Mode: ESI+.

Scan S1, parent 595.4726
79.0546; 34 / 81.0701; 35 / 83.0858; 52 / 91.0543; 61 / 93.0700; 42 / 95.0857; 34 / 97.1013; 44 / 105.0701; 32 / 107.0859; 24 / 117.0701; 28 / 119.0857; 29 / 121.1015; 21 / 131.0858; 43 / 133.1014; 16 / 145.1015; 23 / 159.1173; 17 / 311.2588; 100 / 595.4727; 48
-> Composition C39H63O4+; not identified further. Class: Glycerolipids. tR 10.6 min.
Peak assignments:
  79.0546 = C6H7+
  81.0701 = C6H9+
  83.0858 = C6H11+
  91.0543 = C7H7+
  93.0700 = C7H9+
  95.0857 = C7H11+
  97.1013 = C7H13+
  105.0701 = C8H9+
  107.0859 = C8H11+
  117.0701 = C9H9+
  119.0857 = C9H11+
  121.1015 = C9H13+
  131.0858 = C10H11+
  133.1014 = C10H13+
  145.1015 = C11H13+
  159.1173 = C12H15+
  311.2588 = C19H35O3+
  595.4727 = C39H63O4+ (precursor)

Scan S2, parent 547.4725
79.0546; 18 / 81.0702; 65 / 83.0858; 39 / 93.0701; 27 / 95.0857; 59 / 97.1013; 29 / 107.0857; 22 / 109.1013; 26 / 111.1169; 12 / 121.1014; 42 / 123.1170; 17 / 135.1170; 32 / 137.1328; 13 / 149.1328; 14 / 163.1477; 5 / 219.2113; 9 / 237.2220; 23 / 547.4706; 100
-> Composition C35H63O4+; not identified further. tR 10.6 min.
Peak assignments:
  79.0546 = C6H7+
  81.0702 = C6H9+
  83.0858 = C6H11+
  93.0701 = C7H9+
  95.0857 = C7H11+
  97.1013 = C7H13+
  107.0857 = C8H11+
  109.1013 = C8H13+
  111.1169 = C8H15+
  121.1014 = C9H13+
  123.1170 = C9H15+
  135.1170 = C10H15+
  137.1328 = C10H17+
  149.1328 = C11H17+
  163.1477 = C12H19+
  219.2113 = C16H27+
  237.2220 = C16H29O+
  547.4706 = C35H63O4+ (precursor)

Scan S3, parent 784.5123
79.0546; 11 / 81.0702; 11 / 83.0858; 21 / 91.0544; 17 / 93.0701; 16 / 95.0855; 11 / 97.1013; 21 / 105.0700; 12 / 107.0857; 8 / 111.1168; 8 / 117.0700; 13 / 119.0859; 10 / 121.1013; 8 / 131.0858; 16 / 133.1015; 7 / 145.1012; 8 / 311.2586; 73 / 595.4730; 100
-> PG 36:6, C42H71O10P, [M+NH4]+; phosphatidylglycerol (or its isomer BMP) by its class-specific fragments. Only the total of carbons and double bonds is known. tR 10.7 min.
Peak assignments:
  79.0546 = C6H7+
  81.0702 = C6H9+
  83.0858 = C6H11+
  91.0544 = C7H7+
  93.0701 = C7H9+
  95.0855 = C7H11+
  97.1013 = C7H13+
  105.0700 = C8H9+
  107.0857 = C8H11+
  111.1168 = C8H15+
  117.0700 = C9H9+
  119.0859 = C9H11+
  121.1013 = C9H13+
  131.0858 = C10H11+
  133.1015 = C10H13+
  145.1012 = C11H13+
  311.2586 = C19H35O3+
  595.4730 = C39H63O4+

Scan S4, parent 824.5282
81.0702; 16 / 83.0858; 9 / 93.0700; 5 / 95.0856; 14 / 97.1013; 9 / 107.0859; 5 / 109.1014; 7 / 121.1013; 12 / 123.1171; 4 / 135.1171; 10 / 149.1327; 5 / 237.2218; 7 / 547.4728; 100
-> Ion C41H79NO13P+, likely [M+NH4]+ of C41H75O13P; structure open. Class: Glycerophospholipids. tR 10.7 min.
Peak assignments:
  81.0702 = C6H9+
  83.0858 = C6H11+
  93.0700 = C7H9+
  95.0856 = C7H11+
  97.1013 = C7H13+
  107.0859 = C8H11+
  109.1014 = C8H13+
  121.1013 = C9H13+
  123.1171 = C9H15+
  135.1171 = C10H15+
  149.1327 = C11H17+
  237.2218 = C16H29O+
  547.4728 = C35H63O4+

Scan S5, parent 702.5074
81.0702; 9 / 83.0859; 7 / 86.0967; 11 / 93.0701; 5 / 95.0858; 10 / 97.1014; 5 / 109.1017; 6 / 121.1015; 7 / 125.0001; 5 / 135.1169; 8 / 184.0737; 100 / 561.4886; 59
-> Composition C38H73NO8P+; not identified further. Class: Glycerophospholipids. tR 10.7 min.
Peak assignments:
  81.0702 = C6H9+
  83.0859 = C6H11+
  86.0967 = C5H12N+
  93.0701 = C7H9+
  95.0858 = C7H11+
  97.1014 = C7H13+
  109.1017 = C8H13+
  121.1015 = C9H13+
  125.0001 = C2H6O4P+
  135.1169 = C10H15+
  184.0737 = C5H15NO4P+
  561.4886 = C36H65O4+

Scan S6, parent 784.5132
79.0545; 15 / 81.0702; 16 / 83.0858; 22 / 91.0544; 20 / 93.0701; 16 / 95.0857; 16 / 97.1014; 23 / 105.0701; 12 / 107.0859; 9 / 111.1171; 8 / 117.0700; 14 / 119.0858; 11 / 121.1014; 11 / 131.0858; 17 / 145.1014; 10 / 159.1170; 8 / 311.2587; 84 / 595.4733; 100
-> [M+NH4]+ of PG 36:6, C42H71O10P (rule-based lipid annotation). Only the total of carbons and double bonds is known. tR 10.8 min.
Peak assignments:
  79.0545 = C6H7+
  81.0702 = C6H9+
  83.0858 = C6H11+
  91.0544 = C7H7+
  93.0701 = C7H9+
  95.0857 = C7H11+
  97.1014 = C7H13+
  105.0701 = C8H9+
  107.0859 = C8H11+
  111.1171 = C8H15+
  117.0700 = C9H9+
  119.0858 = C9H11+
  121.1014 = C9H13+
  131.0858 = C10H11+
  145.1014 = C11H13+
  159.1170 = C12H15+
  311.2587 = C19H35O3+
  595.4733 = C39H63O4+

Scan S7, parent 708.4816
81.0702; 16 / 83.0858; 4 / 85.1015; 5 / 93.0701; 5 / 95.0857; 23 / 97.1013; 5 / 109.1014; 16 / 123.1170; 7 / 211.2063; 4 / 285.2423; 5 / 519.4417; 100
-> Fragments are those of a phosphatidylglycerol (or its isomer BMP). Mass fits PG 30:2, C36H67O10P, as [M+NH4]+. tR 10.8 min.
Peak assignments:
  81.0702 = C6H9+
  83.0858 = C6H11+
  85.1015 = C6H13+
  93.0701 = C7H9+
  95.0857 = C7H11+
  97.1013 = C7H13+
  109.1014 = C8H13+
  123.1170 = C9H15+
  211.2063 = C14H27O+
  285.2423 = C17H33O3+
  519.4417 = C33H59O4+

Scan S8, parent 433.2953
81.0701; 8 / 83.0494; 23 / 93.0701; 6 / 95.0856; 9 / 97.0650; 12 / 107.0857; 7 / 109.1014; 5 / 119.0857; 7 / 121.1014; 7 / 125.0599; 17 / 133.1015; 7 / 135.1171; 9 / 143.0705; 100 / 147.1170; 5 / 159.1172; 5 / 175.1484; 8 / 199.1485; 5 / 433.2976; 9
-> Composition C26H41O5+; not identified further. tR 10.8 min.
Peak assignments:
  81.0701 = C6H9+
  83.0494 = C5H7O+
  93.0701 = C7H9+
  95.0856 = C7H11+
  97.0650 = C6H9O+
  107.0857 = C8H11+
  109.1014 = C8H13+
  119.0857 = C9H11+
  121.1014 = C9H13+
  125.0599 = C7H9O2+
  133.1015 = C10H13+
  135.1171 = C10H15+
  143.0705 = C7H11O3+
  147.1170 = C11H15+
  159.1172 = C12H15+
  175.1484 = C13H19+
  199.1485 = C15H19+
  433.2976 = C26H41O5+ (precursor)

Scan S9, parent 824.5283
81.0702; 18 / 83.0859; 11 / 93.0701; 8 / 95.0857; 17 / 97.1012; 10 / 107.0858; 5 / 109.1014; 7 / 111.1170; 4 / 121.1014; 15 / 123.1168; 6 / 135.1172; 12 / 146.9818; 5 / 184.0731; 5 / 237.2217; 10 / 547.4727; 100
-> Ion C41H79NO13P+, likely [M+NH4]+ of C41H75O13P; structure open. tR 10.8 min.
Peak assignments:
  81.0702 = C6H9+
  83.0859 = C6H11+
  93.0701 = C7H9+
  95.0857 = C7H11+
  97.1012 = C7H13+
  107.0858 = C8H11+
  109.1014 = C8H13+
  111.1170 = C8H15+
  121.1014 = C9H13+
  123.1168 = C9H15+
  135.1172 = C10H15+
  184.0731 = C5H15NO4P+
  237.2217 = C16H29O+
  547.4727 = C35H63O4+

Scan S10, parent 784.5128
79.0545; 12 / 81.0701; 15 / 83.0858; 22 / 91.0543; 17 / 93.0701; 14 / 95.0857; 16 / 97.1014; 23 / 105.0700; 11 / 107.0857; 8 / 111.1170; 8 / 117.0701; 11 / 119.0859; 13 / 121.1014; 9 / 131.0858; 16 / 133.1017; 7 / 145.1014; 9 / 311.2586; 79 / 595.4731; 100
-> Level 3: PG 36:6 | C42H71O10P | [M+NH4]+. Only the total of carbons and double bonds is known. tR 10.9 min.
Peak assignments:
  79.0545 = C6H7+
  81.0701 = C6H9+
  83.0858 = C6H11+
  91.0543 = C7H7+
  93.0701 = C7H9+
  95.0857 = C7H11+
  97.1014 = C7H13+
  105.0700 = C8H9+
  107.0857 = C8H11+
  111.1170 = C8H15+
  117.0701 = C9H9+
  119.0859 = C9H11+
  121.1014 = C9H13+
  131.0858 = C10H11+
  133.1017 = C10H13+
  145.1014 = C11H13+
  311.2586 = C19H35O3+
  595.4731 = C39H63O4+

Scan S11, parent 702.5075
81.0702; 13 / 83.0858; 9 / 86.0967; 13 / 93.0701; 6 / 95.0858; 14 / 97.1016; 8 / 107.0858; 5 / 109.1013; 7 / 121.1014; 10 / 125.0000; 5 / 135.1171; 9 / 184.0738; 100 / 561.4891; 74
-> Composition C38H73NO8P+; not identified further. Class: Glycerophospholipids. tR 10.9 min.
Peak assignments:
  81.0702 = C6H9+
  83.0858 = C6H11+
  86.0967 = C5H12N+
  93.0701 = C7H9+
  95.0858 = C7H11+
  97.1016 = C7H13+
  107.0858 = C8H11+
  109.1013 = C8H13+
  121.1014 = C9H13+
  125.0000 = C2H6O4P+
  135.1171 = C10H15+
  184.0738 = C5H15NO4P+
  561.4891 = C36H65O4+

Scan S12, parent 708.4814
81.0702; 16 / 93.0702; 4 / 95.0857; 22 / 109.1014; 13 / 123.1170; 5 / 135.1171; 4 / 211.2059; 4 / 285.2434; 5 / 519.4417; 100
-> phosphatidylglycerol (or its isomer BMP); PG 30:2; C36H67O10P; [M+NH4]+. Only the total of carbons and double bonds is known. tR 10.9 min.
Peak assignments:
  81.0702 = C6H9+
  93.0702 = C7H9+
  95.0857 = C7H11+
  109.1014 = C8H13+
  123.1170 = C9H15+
  135.1171 = C10H15+
  211.2059 = C14H27O+
  285.2434 = C17H33O3+
  519.4417 = C33H59O4+

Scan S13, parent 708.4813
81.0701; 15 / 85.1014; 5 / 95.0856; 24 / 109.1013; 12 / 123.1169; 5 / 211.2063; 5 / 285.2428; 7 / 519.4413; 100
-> Lipid: PG 30:2 (C36H67O10P, [M+NH4]+). tR 11.0 min.
Peak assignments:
  81.0701 = C6H9+
  85.1014 = C6H13+
  95.0856 = C7H11+
  109.1013 = C8H13+
  123.1169 = C9H15+
  211.2063 = C14H27O+
  285.2428 = C17H33O3+
  519.4413 = C33H59O4+

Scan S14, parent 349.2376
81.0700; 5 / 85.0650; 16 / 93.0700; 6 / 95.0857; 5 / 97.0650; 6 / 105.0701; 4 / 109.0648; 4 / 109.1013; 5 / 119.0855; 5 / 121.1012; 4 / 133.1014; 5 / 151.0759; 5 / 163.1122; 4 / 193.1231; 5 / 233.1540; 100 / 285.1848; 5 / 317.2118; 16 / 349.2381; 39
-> Ion C21H33O4+, likely [M+H]+ of C21H32O4; structure open. tR 11.0 min.
Peak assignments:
  81.0700 = C6H9+
  85.0650 = C5H9O+
  93.0700 = C7H9+
  95.0857 = C7H11+
  97.0650 = C6H9O+
  105.0701 = C8H9+
  109.0648 = C7H9O+
  109.1013 = C8H13+
  119.0855 = C9H11+
  121.1012 = C9H13+
  133.1014 = C10H13+
  151.0759 = C9H11O2+
  163.1122 = C11H15O+
  193.1231 = C12H17O2+
  233.1540 = C15H21O2+
  285.1848 = C19H25O2+ (C2H8O2 lost)
  317.2118 = C20H29O3+ (CH4O lost)
  349.2381 = C21H33O4+ (precursor)

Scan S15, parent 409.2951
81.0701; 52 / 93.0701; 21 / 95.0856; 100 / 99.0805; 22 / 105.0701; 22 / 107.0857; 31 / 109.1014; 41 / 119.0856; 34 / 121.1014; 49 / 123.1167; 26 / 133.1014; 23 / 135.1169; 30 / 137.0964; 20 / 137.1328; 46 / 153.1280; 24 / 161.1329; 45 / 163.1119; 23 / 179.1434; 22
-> Ion C24H41O5+, likely [M+H]+ of C24H40O5; structure open. tR 11.0 min.
Peak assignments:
  81.0701 = C6H9+
  93.0701 = C7H9+
  95.0856 = C7H11+
  99.0805 = C6H11O+
  105.0701 = C8H9+
  107.0857 = C8H11+
  109.1014 = C8H13+
  119.0856 = C9H11+
  121.1014 = C9H13+
  123.1167 = C9H15+
  133.1014 = C10H13+
  135.1169 = C10H15+
  137.0964 = C9H13O+
  137.1328 = C10H17+
  153.1280 = C10H17O+
  161.1329 = C12H17+
  163.1119 = C11H15O+
  179.1434 = C12H19O+

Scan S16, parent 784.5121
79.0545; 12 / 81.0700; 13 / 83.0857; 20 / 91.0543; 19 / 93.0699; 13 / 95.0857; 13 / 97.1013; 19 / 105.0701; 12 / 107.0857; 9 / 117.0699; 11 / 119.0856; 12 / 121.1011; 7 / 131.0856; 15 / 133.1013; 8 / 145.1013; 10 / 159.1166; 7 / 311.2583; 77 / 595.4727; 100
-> Lipid: PG 36:6 (C42H71O10P, [M+NH4]+). tR 11.1 min.
Peak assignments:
  79.0545 = C6H7+
  81.0700 = C6H9+
  83.0857 = C6H11+
  91.0543 = C7H7+
  93.0699 = C7H9+
  95.0857 = C7H11+
  97.1013 = C7H13+
  105.0701 = C8H9+
  107.0857 = C8H11+
  117.0699 = C9H9+
  119.0856 = C9H11+
  121.1011 = C9H13+
  131.0856 = C10H11+
  133.1013 = C10H13+
  145.1013 = C11H13+
  159.1166 = C12H15+
  311.2583 = C19H35O3+
  595.4727 = C39H63O4+

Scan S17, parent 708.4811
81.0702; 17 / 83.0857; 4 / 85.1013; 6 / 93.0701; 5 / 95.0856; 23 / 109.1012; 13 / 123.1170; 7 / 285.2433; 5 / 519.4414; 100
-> PG 30:2, C36H67O10P, [M+NH4]+; phosphatidylglycerol (or its isomer BMP) by its class-specific fragments. Only the total of carbons and double bonds is known. tR 11.1 min.
Peak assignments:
  81.0702 = C6H9+
  83.0857 = C6H11+
  85.1013 = C6H13+
  93.0701 = C7H9+
  95.0856 = C7H11+
  109.1012 = C8H13+
  123.1170 = C9H15+
  285.2433 = C17H33O3+
  519.4414 = C33H59O4+

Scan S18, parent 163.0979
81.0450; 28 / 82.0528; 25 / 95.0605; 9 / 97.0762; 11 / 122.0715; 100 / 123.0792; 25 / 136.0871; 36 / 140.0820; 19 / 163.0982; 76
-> Composition C8H11N4+; not identified further. tR 11.1 min.
Peak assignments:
  81.0450 = C4H5N2+ (C4H6N2 lost)
  95.0605 = C5H7N2+ (C3H4N2 lost)
  97.0762 = C5H9N2+ (C3H2N2 lost)
  122.0715 = C6H8N3+ (C2H3N lost)
  123.0792 = C6H9N3+•
  136.0871 = C7H10N3+ (HCN lost)
  163.0982 = C8H11N4+ (precursor)

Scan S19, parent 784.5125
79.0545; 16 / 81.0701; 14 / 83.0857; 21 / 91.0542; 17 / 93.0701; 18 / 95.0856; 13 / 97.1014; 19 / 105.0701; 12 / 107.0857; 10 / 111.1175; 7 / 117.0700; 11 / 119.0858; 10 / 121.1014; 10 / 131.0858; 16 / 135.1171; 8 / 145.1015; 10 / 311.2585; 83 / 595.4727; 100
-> Level 3: PG 36:6 | C42H71O10P | [M+NH4]+. tR 11.1 min.
Peak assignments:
  79.0545 = C6H7+
  81.0701 = C6H9+
  83.0857 = C6H11+
  91.0542 = C7H7+
  93.0701 = C7H9+
  95.0856 = C7H11+
  97.1014 = C7H13+
  105.0701 = C8H9+
  107.0857 = C8H11+
  111.1175 = C8H15+
  117.0700 = C9H9+
  119.0858 = C9H11+
  121.1014 = C9H13+
  131.0858 = C10H11+
  135.1171 = C10H15+
  145.1015 = C11H13+
  311.2585 = C19H35O3+
  595.4727 = C39H63O4+

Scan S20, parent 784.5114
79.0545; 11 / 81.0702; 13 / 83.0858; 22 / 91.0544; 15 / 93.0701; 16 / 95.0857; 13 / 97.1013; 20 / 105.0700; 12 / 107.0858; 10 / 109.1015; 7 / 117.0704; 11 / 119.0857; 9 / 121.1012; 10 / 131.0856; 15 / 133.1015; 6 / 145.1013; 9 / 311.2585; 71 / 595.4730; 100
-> Level 3: PG 36:6 | C42H71O10P | [M+NH4]+. tR 11.2 min.
Peak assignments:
  79.0545 = C6H7+
  81.0702 = C6H9+
  83.0858 = C6H11+
  91.0544 = C7H7+
  93.0701 = C7H9+
  95.0857 = C7H11+
  97.1013 = C7H13+
  105.0700 = C8H9+
  107.0858 = C8H11+
  109.1015 = C8H13+
  117.0704 = C9H9+
  119.0857 = C9H11+
  121.1012 = C9H13+
  131.0856 = C10H11+
  133.1015 = C10H13+
  145.1013 = C11H13+
  311.2585 = C19H35O3+
  595.4730 = C39H63O4+

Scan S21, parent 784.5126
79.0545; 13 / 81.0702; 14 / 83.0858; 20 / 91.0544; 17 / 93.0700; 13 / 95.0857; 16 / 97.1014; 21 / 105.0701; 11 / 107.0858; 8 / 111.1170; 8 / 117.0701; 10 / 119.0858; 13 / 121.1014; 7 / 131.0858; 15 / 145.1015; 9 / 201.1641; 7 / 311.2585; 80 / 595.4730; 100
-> Level 3: PG 36:6 | C42H71O10P | [M+NH4]+. Sum composition; the individual chains are not resolved. tR 11.2 min.
Peak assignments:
  79.0545 = C6H7+
  81.0702 = C6H9+
  83.0858 = C6H11+
  91.0544 = C7H7+
  93.0700 = C7H9+
  95.0857 = C7H11+
  97.1014 = C7H13+
  105.0701 = C8H9+
  107.0858 = C8H11+
  111.1170 = C8H15+
  117.0701 = C9H9+
  119.0858 = C9H11+
  121.1014 = C9H13+
  131.0858 = C10H11+
  145.1015 = C11H13+
  201.1641 = C15H21+
  311.2585 = C19H35O3+
  595.4730 = C39H63O4+

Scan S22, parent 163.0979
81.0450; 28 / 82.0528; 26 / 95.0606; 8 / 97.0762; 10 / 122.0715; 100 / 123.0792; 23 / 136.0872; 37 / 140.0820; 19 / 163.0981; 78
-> Composition C8H11N4+; not identified further. tR 11.3 min.
Peak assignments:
  81.0450 = C4H5N2+ (C4H6N2 lost)
  95.0606 = C5H7N2+ (C3H4N2 lost)
  97.0762 = C5H9N2+ (C3H2N2 lost)
  122.0715 = C6H8N3+ (C2H3N lost)
  123.0792 = C6H9N3+•
  136.0872 = C7H10N3+ (HCN lost)
  163.0981 = C8H11N4+ (precursor)

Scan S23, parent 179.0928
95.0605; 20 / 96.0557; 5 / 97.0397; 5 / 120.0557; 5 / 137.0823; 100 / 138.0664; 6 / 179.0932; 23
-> Composition C8H11N4O+; not identified further. tR 11.3 min.
Peak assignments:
  95.0605 = C5H7N2+ (C3H4N2O lost)
  96.0557 = C4H6N3+ (C4H5NO lost)
  97.0397 = C4H5N2O+ (C4H6N2 lost)
  120.0557 = C6H6N3+ (C2H5NO lost)
  137.0823 = C6H9N4+ (C2H2O lost)
  138.0664 = C6H8N3O+ (C2H3N lost)
  179.0932 = C8H11N4O+ (precursor)

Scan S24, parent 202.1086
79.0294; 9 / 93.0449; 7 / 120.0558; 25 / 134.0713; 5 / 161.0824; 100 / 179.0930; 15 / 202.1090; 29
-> Composition C10H12N5+; not identified further. tR 11.3 min.
Peak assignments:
  79.0294 = C4H3N2+
  93.0449 = C5H5N2+
  120.0558 = C6H6N3+ (C4H6N2 lost)
  134.0713 = C7H8N3+ (C3H4N2 lost)
  161.0824 = C8H9N4+ (C2H3N lost)
  202.1090 = C10H12N5+ (precursor)

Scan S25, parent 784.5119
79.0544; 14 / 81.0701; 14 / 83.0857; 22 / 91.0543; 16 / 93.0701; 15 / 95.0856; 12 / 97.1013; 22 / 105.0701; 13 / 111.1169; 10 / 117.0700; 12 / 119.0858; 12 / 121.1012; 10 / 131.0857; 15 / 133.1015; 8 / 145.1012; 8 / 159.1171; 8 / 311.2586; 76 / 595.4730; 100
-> [M+NH4]+ of PG 36:6, C42H71O10P (rule-based lipid annotation). Only the total of carbons and double bonds is known. tR 11.4 min.
Peak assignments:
  79.0544 = C6H7+
  81.0701 = C6H9+
  83.0857 = C6H11+
  91.0543 = C7H7+
  93.0701 = C7H9+
  95.0856 = C7H11+
  97.1013 = C7H13+
  105.0701 = C8H9+
  111.1169 = C8H15+
  117.0700 = C9H9+
  119.0858 = C9H11+
  121.1012 = C9H13+
  131.0857 = C10H11+
  133.1015 = C10H13+
  145.1012 = C11H13+
  159.1171 = C12H15+
  311.2586 = C19H35O3+
  595.4730 = C39H63O4+

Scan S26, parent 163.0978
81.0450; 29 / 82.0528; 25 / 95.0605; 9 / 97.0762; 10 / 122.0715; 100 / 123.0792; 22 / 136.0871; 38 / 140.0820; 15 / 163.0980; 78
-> Composition C8H11N4+; not identified further. tR 11.4 min.
Peak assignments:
  81.0450 = C4H5N2+ (C4H6N2 lost)
  95.0605 = C5H7N2+ (C3H4N2 lost)
  97.0762 = C5H9N2+ (C3H2N2 lost)
  122.0715 = C6H8N3+ (C2H3N lost)
  123.0792 = C6H9N3+•
  136.0871 = C7H10N3+ (HCN lost)
  163.0980 = C8H11N4+ (precursor)

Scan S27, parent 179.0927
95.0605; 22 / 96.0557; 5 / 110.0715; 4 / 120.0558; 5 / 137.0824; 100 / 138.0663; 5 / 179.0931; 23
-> Composition C8H11N4O+; not identified further. tR 11.4 min.
Peak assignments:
  95.0605 = C5H7N2+ (C3H4N2O lost)
  96.0557 = C4H6N3+ (C4H5NO lost)
  110.0715 = C5H8N3+ (C3H3NO lost)
  120.0558 = C6H6N3+ (C2H5NO lost)
  137.0824 = C6H9N4+ (C2H2O lost)
  138.0663 = C6H8N3O+ (C2H3N lost)
  179.0931 = C8H11N4O+ (precursor)

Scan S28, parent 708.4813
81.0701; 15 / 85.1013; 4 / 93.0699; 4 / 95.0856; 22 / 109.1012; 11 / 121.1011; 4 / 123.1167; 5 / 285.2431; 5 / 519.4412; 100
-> Fragments are those of a phosphatidylglycerol (or its isomer BMP). Mass fits PG 30:2, C36H67O10P, as [M+NH4]+. Only the total of carbons and double bonds is known. tR 11.4 min.
Peak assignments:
  81.0701 = C6H9+
  85.1013 = C6H13+
  93.0699 = C7H9+
  95.0856 = C7H11+
  109.1012 = C8H13+
  121.1011 = C9H13+
  123.1167 = C9H15+
  285.2431 = C17H33O3+
  519.4412 = C33H59O4+

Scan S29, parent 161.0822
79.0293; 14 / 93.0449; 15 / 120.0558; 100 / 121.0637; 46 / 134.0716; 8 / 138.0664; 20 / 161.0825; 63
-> Composition C8H9N4+; not identified further. tR 11.4 min.
Peak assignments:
  79.0293 = C4H3N2+ (C4H6N2 lost)
  93.0449 = C5H5N2+ (C3H4N2 lost)
  120.0558 = C6H6N3+ (C2H3N lost)
  121.0637 = C6H7N3+•
  134.0716 = C7H8N3+ (HCN lost)
  161.0825 = C8H9N4+ (precursor)

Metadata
Source given for the study: environmental samples
Instrument: Q Exactive
Extract: solid phase extraction (PPL), methanol
Method: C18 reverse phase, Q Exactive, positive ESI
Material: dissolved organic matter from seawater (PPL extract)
Project: Lab ETNP 2017 and 2018
Repository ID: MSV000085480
